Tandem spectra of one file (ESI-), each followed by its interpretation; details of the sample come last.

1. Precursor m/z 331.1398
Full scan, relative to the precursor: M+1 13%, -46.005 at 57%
strong (>30%): 59.014 [C2H3O2-]
medium (5-30%): 57.035 [C3H5O-] 226.171 271.119 [C13H19O6- (loss of C2H4O2)]
ID: The ion is C15H23O8-. (p = 0.99). RT = 7.0 min Collision energy 30.

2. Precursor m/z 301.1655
strong (>30%): 59.014 [C2H3O2-] 87.009 [C3H3O3-] 301.167 [C15H25O6- precursor]
medium (5-30%): 57.035 [C3H5O-] 73.030 [C3H5O2-] 178.049
ID: The ion is C15H25O6-. (p = 0.98). RT = 6.9 min Collision energy 30.

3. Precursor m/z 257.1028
strong (>30%): 57.035 [C3H5O-] 87.009 [C3H3O3-] 153.093 [C9H13O2-] 155.073 234.073 239.164 257.104 [C12H17O6- precursor]
ID: The ion is C12H17O6-. (p = 0.98). RT = 6.9 min Collision energy 30.

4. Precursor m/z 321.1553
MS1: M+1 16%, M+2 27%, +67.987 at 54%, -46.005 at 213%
strong (>30%): 59.014 [C2H3O2-] 103.001
medium (5-30%): 73.029 [C3H5O2-] 88.917
ID: The ion is C14H25O8-. (p = 0.98). RT = 7.0 min Collision energy 30.

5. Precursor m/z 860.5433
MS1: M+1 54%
strong (>30%): 277.217 [C18H29O2-] 301.217 [C20H29O2-]
medium (5-30%): 168.043 [C4H11NO4P-] 224.069 [C7H15NO5P-] 257.227 [C19H29-] 278.221 502.294 [C25H45NO7P-] 786.508 [C45H73NO8P- (loss of C3H6O2)]
weak (<5%): 275.202 [C18H27O2-] 302.221 303.233 [C20H31O2-] 526.294 [C27H45NO7P-] 787.513
ID: Level 3: PC 18:3_20:5 | C46H76NO8P | [M+CH3COO]-. RT = 7.0 min Collision energy 30.

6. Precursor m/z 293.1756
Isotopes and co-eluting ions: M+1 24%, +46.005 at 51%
strong (>30%): 72.903 73.030 [C3H5O2-] 98.077 181.231 193.160 [C13H21O-] 249.185 [C16H25O2- (loss of CO2)] 293.177 [C17H25O4- precursor]
ID: The ion is C17H25O4-. (p = 0.95). RT = 6.9 min Collision energy 30.

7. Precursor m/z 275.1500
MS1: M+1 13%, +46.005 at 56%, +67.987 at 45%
strong (>30%): 59.014 [C2H3O2-] 87.009 [C3H3O3-] 99.045 [C5H7O2-] 143.072 [C7H11O3-] 275.151 [C13H23O6- precursor]
medium (5-30%): 69.032
ID: The ion is C13H23O6-. (p = 0.99). RT = 7.0 min Collision energy 30.

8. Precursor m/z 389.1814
strong (>30%): 59.014 [C2H3O2-]
medium (5-30%): 99.045 [C5H7O2-] 113.060 [C6H9O2-]
weak (<5%): 57.035 [C3H5O-] 61.981
ID: The ion is C18H29O9-. (p = 0.99). RT = 7.0 min Collision energy 30.

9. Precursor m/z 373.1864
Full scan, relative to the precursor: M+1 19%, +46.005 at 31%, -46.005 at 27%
strong (>30%): 59.014 [C2H3O2-]
medium (5-30%): 87.009 [C3H3O3-] 95.133 117.137 262.816
ID: The ion is C18H29O8-. (p = 0.97). RT = 7.0 min Collision energy 30.

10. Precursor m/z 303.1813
strong (>30%): 59.014 [C2H3O2-] 87.009 [C3H3O3-] 185.084
medium (5-30%): 65.908 138.001
ID: The ion is C15H27O6-. (p = 0.92). RT = 7.0 min Collision energy 30.

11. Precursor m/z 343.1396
strong (>30%): 59.014 [C2H3O2-] 87.009 [C3H3O3-]
medium (5-30%): 135.132
ID: The ion is C16H23O8-. (p = 0.96). RT = 6.9 min Collision energy 30.

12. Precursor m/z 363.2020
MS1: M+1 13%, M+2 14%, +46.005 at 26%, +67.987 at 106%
strong (>30%): 59.014 [C2H3O2-]
medium (5-30%): 57.035 [C3H5O-] 113.061 [C6H9O2-] 288.839
ID: The ion is C17H31O8-. (p = 0.96). RT = 7.0 min Collision energy 30.

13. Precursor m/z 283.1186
strong (>30%): 83.050 [C5H7O-] 99.045 [C5H7O2-] 201.025 239.202
ID: The ion is C14H19O6-. (p = 0.91). RT = 6.9 min Collision energy 30.

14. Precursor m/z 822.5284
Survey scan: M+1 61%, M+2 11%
strong (>30%): 239.202 [C15H27O2-] 301.217 [C20H29O2-]
medium (5-30%): 168.044 [C4H11NO4P-] 257.228 [C19H29-] 301.257 464.281 748.496 749.495
weak (<5%): 97.131 135.166 240.206
ID: PC 15:1_20:5, C43H74NO8P, [M+CH3COO]-; phosphatidylcholine by its class-specific fragments. Chain lengths come from the fragments; sn-positions and double-bond positions are open. RT = 7.0 min Collision energy 30.

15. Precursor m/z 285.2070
strong (>30%): 59.014 [C2H3O2-] 87.009 [C3H3O3-] 247.934 285.208 [C16H29O4- precursor]
medium (5-30%): 205.817
ID: The ion is C16H29O4-. (p = 0.97). RT = 7.0 min Collision energy 30.

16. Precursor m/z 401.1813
strong (>30%): 59.014 [C2H3O2-]
medium (5-30%): 85.029 [C4H5O2-] 87.008 [C3H3O3-] 139.077 [C8H11O2-] 149.195 158.082 225.143 360.990
ID: The ion is C19H29O9-. (p = 0.92). RT = 7.0 min Collision energy 30.

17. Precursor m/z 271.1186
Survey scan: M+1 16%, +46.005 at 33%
strong (>30%): 59.014 [C2H3O2-] 87.009 [C3H3O3-] 227.129 [C12H19O4- (loss of CO2)] 271.119 [C13H19O6- precursor]
medium (5-30%): 57.035 [C3H5O-] 97.066 [C6H9O-] 114.869 213.150
ID: The ion is C13H19O6-. (p = 0.98). RT = 7.0 min Collision energy 30.

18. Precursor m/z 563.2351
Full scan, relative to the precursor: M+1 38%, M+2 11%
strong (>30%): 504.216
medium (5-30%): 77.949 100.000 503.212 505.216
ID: Not annotated. RT = 7.0 min Collision energy 30.

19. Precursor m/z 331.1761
strong (>30%): 59.014 [C2H3O2-]
medium (5-30%): 87.009 [C3H3O3-] 94.055 113.061 [C6H9O2-] 271.120 331.180 [C16H27O7- precursor]
ID: The ion is C16H27O7-. (p = 0.98). RT = 6.9 min Collision energy 30.

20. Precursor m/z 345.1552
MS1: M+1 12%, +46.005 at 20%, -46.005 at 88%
strong (>30%): 59.014 [C2H3O2-]
medium (5-30%): 87.009 [C3H3O3-] 95.050 [C6H7O-] 99.045 [C5H7O2-] 113.061 [C6H9O2-] 345.157 [C16H25O8- precursor]
ID: The ion is C16H25O8-. (p = 0.98). RT = 7.0 min Collision energy 30.

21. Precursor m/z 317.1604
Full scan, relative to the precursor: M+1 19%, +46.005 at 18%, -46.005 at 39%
strong (>30%): 59.014 [C2H3O2-] 99.045 [C5H7O2-] 317.160 [C15H25O7- precursor]
medium (5-30%): 57.035 [C3H5O-] 73.030 [C3H5O2-] 76.983 87.009 [C3H3O3-] 113.062 235.974
ID: Tentative composition C15H25O7-. (p = 0.84). RT = 6.9 min Collision energy 30.

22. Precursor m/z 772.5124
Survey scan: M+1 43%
strong (>30%): 239.203 241.219 249.186 [C16H25O2-] 251.203 [C16H27O2-] 698.480
medium (5-30%): 265.220 768.344
ID: Lipid: PC 15:1_16:2 (C39H72NO8P, [M+CH3COO]-). RT = 6.9 min Collision energy 30.

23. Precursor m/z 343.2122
strong (>30%): 59.014 [C2H3O2-] 87.009 [C3H3O3-] 143.072 [C7H11O3-] 311.792
medium (5-30%): 159.911 180.944
ID: The ion is C18H31O6-. (p = 0.93). RT = 7.0 min Collision energy 30.

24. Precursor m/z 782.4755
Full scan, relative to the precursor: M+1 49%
strong (>30%): 301.218 [C20H29O2-]
medium (5-30%): 140.012 [C2H7NO4P-] 196.039 203.181 [C15H23-] 257.228 [C19H29-] 498.268 782.479 [C45H69NO8P- precursor]
weak (<5%): 94.001 182.034 269.250 [C17H33O2-] 302.223
ID: Lipid: PE 20:5_20:5 (C45H70NO8P, [M-H]-). Chain lengths come from the fragments; sn-positions and double-bond positions are open. RT = 7.0 min Collision energy 30.

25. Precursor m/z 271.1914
strong (>30%): 59.014 [C2H3O2-] 87.009 [C3H3O3-] 183.102 [C10H15O3- (loss of C5H12O)] 227.129 [C12H19O4- (loss of C3H8)] 271.192 [C15H27O4- precursor]
medium (5-30%): 126.056
ID: The ion is C15H27O4-. (p = 0.96). RT = 7.0 min Collision energy 30.

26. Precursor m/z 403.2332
strong (>30%): 59.014 [C2H3O2-] 87.009 [C3H3O3-]
medium (5-30%): 57.034 [C3H5O-] 61.000 93.895 109.109 113.061 [C6H9O2-] 169.088
ID: The ion is C20H35O8-. (p = 0.99). RT = 7.0 min Collision energy 30.

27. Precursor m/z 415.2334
strong (>30%): 59.014 [C2H3O2-]
medium (5-30%): 87.009 [C3H3O3-] 143.071 [C7H11O3-] 415.231 [C21H35O8- precursor]
ID: The ion is C21H35O8-. (p = 0.98). RT = 6.9 min Collision energy 30.

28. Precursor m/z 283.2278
strong (>30%): 57.034 [C3H5O-] 59.014 [C2H3O2-] 83.050 [C5H7O-] 99.045 [C5H7O2-]
ID: The ion is C17H31O3-. (p = 0.95). RT = 7.0 min Collision energy 30.

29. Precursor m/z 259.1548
strong (>30%): 59.014 [C2H3O2-] 87.008 [C3H3O3-] 259.155 [C13H23O5- precursor]
medium (5-30%): 97.066 [C6H9O-] 111.082 [C7H11O-] 113.061 [C6H9O2-] 127.077 [C7H11O2-] 143.071 [C7H11O3-]
ID: The ion is C13H23O5-. (p = 0.99). RT = 7.0 min Collision energy 30.

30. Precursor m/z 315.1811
strong (>30%): 59.014 [C2H3O2-]
medium (5-30%): 57.991 87.009 [C3H3O3-] 101.896
ID: The ion is C16H27O6-. (p = 0.92). RT = 7.0 min Collision energy 30.

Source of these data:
Organism or sample type: Caenorhabditis elegans
MS platform: Thermo Orbitrap ID-X Tribrid
Study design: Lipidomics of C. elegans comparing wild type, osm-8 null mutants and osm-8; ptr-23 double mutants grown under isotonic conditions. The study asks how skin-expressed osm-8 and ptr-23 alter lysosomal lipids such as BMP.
Run details: method: negative mode lipidomics, C18; genotype: osm-8(dr170) ptr-23(dr180) double mutant; medium: NGM plates with OP50, 51 mM NaCl; material: whole worms (day 1 adults); time: day 1 adult
Data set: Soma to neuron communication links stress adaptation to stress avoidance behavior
